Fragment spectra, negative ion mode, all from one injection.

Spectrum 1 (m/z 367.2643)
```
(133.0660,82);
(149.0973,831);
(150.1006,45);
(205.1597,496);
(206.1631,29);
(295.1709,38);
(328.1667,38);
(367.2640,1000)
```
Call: Ion C25H35O2-, likely [M-H]- of C25H36O2; structure open. Estimated probability 1.00. Energy setting: 27.5.
Candidates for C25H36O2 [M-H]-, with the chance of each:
CC(C)(C)CC(C)(C)c1ccc(O)c(Cc2cc(C(C)(C)C)ccc2O)c1 (in silico), p=0.18
CC(C)(C)c1cc(Cc2cccc(C(C)(C)C)c2O)c(O)c(C(C)(C)C)c1, p=0.04
CC(C)(C)c1ccc(O)c(Cc2cc(C(C)(C)C)cc(C(C)(C)C)c2O)c1 (in silico), p=0.03
not listed, p=0.75
Fragment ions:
367.2640 C25H35O2- (precursor)
295.1709 C20H23O2- loss of C5H12
205.1597 C14H21O-
149.0973 C10H13O-
133.0660 C9H9O-

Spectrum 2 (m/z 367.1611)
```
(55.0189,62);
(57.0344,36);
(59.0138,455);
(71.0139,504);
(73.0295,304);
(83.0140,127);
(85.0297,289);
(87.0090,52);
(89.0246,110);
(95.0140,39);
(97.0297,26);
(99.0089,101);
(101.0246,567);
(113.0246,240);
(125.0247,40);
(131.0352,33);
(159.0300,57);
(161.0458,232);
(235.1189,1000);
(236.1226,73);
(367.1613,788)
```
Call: Ion formula C15H27O10-; adduct and structure open. Estimated probability 1.00. Energy setting: 27.5.
Fragment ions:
367.1613 C15H27O10- (precursor)
235.1189 C10H19O6-
161.0458 C6H9O5-
159.0300 C6H7O5-
125.0247 C6H5O3-
113.0246 C5H5O3-
101.0246 C4H5O3-
99.0089 C4H3O3-
89.0246 C3H5O3-
87.0090 C3H3O3-
85.0297 C4H5O2-
83.0140 C4H3O2-
73.0295 C3H5O2-
71.0139 C3H3O2-
59.0138 C2H3O2-
55.0189 C3H3O-

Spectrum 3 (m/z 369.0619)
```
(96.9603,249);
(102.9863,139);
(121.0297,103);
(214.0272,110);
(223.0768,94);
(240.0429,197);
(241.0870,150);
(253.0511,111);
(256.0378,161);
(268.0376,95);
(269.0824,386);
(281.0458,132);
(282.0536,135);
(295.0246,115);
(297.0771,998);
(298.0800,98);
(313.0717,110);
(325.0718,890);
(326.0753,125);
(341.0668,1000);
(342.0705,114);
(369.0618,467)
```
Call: Ion formula C19H13O8-; adduct and structure open. Estimated probability 0.99. Energy setting: 27.5.
Fragment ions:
369.0618 C19H13O8- (precursor)
341.0668 C18H13O7- loss of CO
325.0718 C18H13O6- loss of CO2
313.0717 C17H13O6- loss of C2O2
297.0771 C17H13O5- loss of C2O3
282.0536 C16H10O5-•
281.0458 C16H9O5- loss of C3H4O3
269.0824 C16H13O4- loss of C3O4
256.0378 C14H8O5-•
253.0511 C15H9O4-
240.0429 C14H8O4-•
223.0768 C15H11O2-
121.0297 C7H5O2-

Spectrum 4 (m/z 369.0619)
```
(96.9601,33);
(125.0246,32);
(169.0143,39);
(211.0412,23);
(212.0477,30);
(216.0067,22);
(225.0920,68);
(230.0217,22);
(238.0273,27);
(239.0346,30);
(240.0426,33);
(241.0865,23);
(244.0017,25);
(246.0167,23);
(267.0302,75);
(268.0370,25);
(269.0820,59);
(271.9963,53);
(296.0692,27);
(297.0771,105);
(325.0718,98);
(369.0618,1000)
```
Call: Ion formula C19H13O8-; adduct and structure open. Estimated probability 1.00. Energy setting: 27.5.
Fragment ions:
369.0618 C19H13O8- (precursor)
325.0718 C18H13O6- loss of CO2
297.0771 C17H13O5- loss of C2O3
296.0692 C17H12O5-•
269.0820 C16H13O4- loss of C3O4
268.0370 C15H8O5-•
240.0426 C14H8O4-•
212.0477 C13H8O3-•
211.0412 C13H7O3-
169.0143 C7H5O5-
125.0246 C6H5O3-

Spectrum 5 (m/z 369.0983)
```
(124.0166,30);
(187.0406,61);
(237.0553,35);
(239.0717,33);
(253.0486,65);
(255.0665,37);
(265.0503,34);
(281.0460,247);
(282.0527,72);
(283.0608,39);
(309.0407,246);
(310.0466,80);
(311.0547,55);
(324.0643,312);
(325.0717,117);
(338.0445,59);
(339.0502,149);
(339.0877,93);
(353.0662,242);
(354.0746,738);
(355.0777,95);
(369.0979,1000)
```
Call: Ion C20H17O7-, likely [M-H]- of C20H18O7; structure open. Estimated probability 0.99. Energy setting: 27.5.
Fragment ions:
369.0979 C20H17O7- (precursor)
354.0746 C19H14O7-•
353.0662 C19H13O7- loss of CH4
339.0877 C19H15O6- loss of CH2O
339.0502 C18H11O7- loss of C2H6
325.0717 C18H13O6- loss of C2H4O
324.0643 C18H12O6-•
309.0407 C17H9O6- loss of C3H8O
283.0608 C16H11O5- loss of C4H6O2
281.0460 C16H9O5- loss of C4H8O2
265.0503 C16H9O4-
255.0665 C15H11O4-
239.0717 C15H11O3-
237.0553 C15H9O3-
187.0406 C11H7O3-

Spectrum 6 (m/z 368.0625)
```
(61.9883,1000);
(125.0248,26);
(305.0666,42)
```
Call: Formula only (level 4): ion C15H14NO10-; adduct uncertain. Energy setting: 27.5.

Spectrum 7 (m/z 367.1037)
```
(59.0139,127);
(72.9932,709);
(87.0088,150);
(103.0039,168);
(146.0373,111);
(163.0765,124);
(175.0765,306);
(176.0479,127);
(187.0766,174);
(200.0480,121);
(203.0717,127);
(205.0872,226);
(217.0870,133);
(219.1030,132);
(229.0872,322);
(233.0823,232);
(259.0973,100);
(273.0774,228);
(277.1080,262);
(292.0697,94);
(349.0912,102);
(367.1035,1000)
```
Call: Ion C17H19O9-, likely [M-H]- of C17H20O9; structure open. Estimated probability 0.99. Energy setting: 27.5.
Fragment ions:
367.1035 C17H19O9- (precursor)
277.1080 C15H17O5- loss of C2H2O4
273.0774 C15H13O5- loss of C2H6O4
259.0973 C15H15O4-
233.0823 C13H13O4-
229.0872 C14H13O3-
219.1030 C13H15O3-
217.0870 C13H13O3-
205.0872 C12H13O3-
203.0717 C12H11O3-
200.0480 C12H8O3-•
187.0766 C12H11O2-
176.0479 C10H8O3-•
175.0765 C11H11O2-
163.0765 C10H11O2-
146.0373 C9H6O2-•
103.0039 C3H3O4-
87.0088 C3H3O3-
72.9932 C2HO3-
59.0139 C2H3O2-

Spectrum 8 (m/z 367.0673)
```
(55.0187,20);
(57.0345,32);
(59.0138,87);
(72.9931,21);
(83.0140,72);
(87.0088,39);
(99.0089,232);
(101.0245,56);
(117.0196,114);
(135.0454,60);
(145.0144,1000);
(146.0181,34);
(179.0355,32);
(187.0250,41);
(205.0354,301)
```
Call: Ion C16H15O10-, likely [M-H]- of C16H16O10; structure open. Estimated probability 1.00. Energy setting: 27.5.
Candidates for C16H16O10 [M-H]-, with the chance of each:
CC(=O)OC(CC(=O)O)C(OC(=O)C=Cc1ccc(O)c(O)c1)C(=O)O (in silico), p=0.11
not listed, p=0.89
Fragment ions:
205.0354 C7H9O7-
187.0250 C7H7O6-
145.0144 C5H5O5-
135.0454 C8H7O2-
117.0196 C4H5O4-
101.0245 C4H5O3-
99.0089 C4H3O3-
83.0140 C4H3O2-
59.0138 C2H3O2-

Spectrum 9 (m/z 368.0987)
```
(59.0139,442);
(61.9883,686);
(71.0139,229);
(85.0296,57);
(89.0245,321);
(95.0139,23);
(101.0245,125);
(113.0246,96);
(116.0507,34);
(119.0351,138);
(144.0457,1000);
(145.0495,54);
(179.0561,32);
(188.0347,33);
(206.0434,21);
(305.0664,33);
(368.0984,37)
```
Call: Ion formula C16H18NO9-; adduct and structure open. Estimated probability 1.00. Energy setting: 27.5.
Fragment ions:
368.0984 C16H18NO9- (precursor)
144.0457 C9H6NO-
119.0351 C4H7O4-
113.0246 C5H5O3-
101.0245 C4H5O3-
89.0245 C3H5O3-
85.0296 C4H5O2-
71.0139 C3H3O2-
59.0139 C2H3O2-

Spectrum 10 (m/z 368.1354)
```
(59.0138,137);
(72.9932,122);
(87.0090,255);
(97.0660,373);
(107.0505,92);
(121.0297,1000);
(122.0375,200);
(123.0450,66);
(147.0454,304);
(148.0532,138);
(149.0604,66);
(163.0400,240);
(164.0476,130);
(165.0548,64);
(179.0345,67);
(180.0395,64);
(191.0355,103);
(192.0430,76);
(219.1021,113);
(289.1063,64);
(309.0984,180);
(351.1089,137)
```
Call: Ion formula probably C17H22NO8-. Estimated probability 0.60. Energy setting: 27.5.
Fragment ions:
351.1089 C17H19O8- loss of NH3
309.0984 C15H17O7- loss of C2H5NO
219.1021 C13H15O3-
191.0355 C10H7O4-
179.0345 C9H7O4-
164.0476 C9H8O3-•
163.0400 C9H7O3-
149.0604 C9H9O2-
148.0532 C9H8O2-•
147.0454 C9H7O2-
123.0450 C7H7O2-
122.0375 C7H6O2-•
121.0297 C7H5O2-
107.0505 C7H7O-
97.0660 C6H9O-
87.0090 C3H3O3-
72.9932 C2HO3-
59.0138 C2H3O2-

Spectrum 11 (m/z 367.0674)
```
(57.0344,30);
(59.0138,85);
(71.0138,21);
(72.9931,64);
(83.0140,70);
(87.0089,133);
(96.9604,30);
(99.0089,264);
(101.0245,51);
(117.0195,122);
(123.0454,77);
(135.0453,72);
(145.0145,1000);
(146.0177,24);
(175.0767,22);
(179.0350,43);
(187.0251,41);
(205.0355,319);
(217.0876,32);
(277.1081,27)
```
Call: Ion C16H15O10-, likely [M-H]- of C16H16O10; structure open. Estimated probability 1.00. Energy setting: 27.5.
Candidates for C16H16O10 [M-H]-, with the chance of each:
CC(=O)OC(CC(=O)O)C(OC(=O)C=Cc1ccc(O)c(O)c1)C(=O)O (in silico), p=0.11
not listed, p=0.89
Fragment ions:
205.0355 C7H9O7-
187.0251 C7H7O6-
179.0350 C9H7O4-
145.0145 C5H5O5-
135.0453 C8H7O2-
123.0454 C7H7O2-
117.0195 C4H5O4-
101.0245 C4H5O3-
99.0089 C4H3O3-
87.0089 C3H3O3-
83.0140 C4H3O2-
72.9931 C2HO3-
59.0138 C2H3O2-

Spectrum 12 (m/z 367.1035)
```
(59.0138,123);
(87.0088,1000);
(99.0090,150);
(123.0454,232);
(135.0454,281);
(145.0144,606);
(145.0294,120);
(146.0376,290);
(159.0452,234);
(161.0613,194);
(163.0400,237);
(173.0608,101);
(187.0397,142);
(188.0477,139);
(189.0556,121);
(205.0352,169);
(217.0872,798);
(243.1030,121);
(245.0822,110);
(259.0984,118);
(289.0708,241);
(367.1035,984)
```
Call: Ion C17H19O9-, likely [M-H]- of C17H20O9; structure open. Estimated probability 0.99. Energy setting: 27.5.
Candidates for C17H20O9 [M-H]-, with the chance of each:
COc1cc(C=CC(=O)C2C(O)C(O)C(O)CC2(O)C(=O)O)ccc1O, p=0.05
COC(=O)C1(O)CC(O)C(O)C(O)(C(=O)C=Cc2ccc(O)c(O)c2)C1, p=0.04
CC1C(O)C(O)C(O)(C(=O)C=Cc2ccc(O)c(O)c2)CC1(O)C(=O)O, p=0.04
not listed, p=0.87
Fragment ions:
367.1035 C17H19O9- (precursor)
259.0984 C15H15O4-
245.0822 C14H13O4-
243.1030 C15H15O3-
217.0872 C13H13O3-
205.0352 C7H9O7-
189.0556 C11H9O3-
188.0477 C11H8O3-•
187.0397 C11H7O3-
173.0608 C11H9O2-
163.0400 C9H7O3-
161.0613 C10H9O2-
159.0452 C10H7O2-
146.0376 C9H6O2-•
145.0294 C9H5O2-
145.0144 C5H5O5-
135.0454 C8H7O2-
123.0454 C7H7O2-
99.0090 C4H3O3-
87.0088 C3H3O3-
59.0138 C2H3O2-

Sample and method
Organism listed for the study: Stachyurus yunnanensis
MS platform: Q Exactive
Data set: Reference metabolome of Stachyurus yunnanensis, several tissues, redundant spectra removed
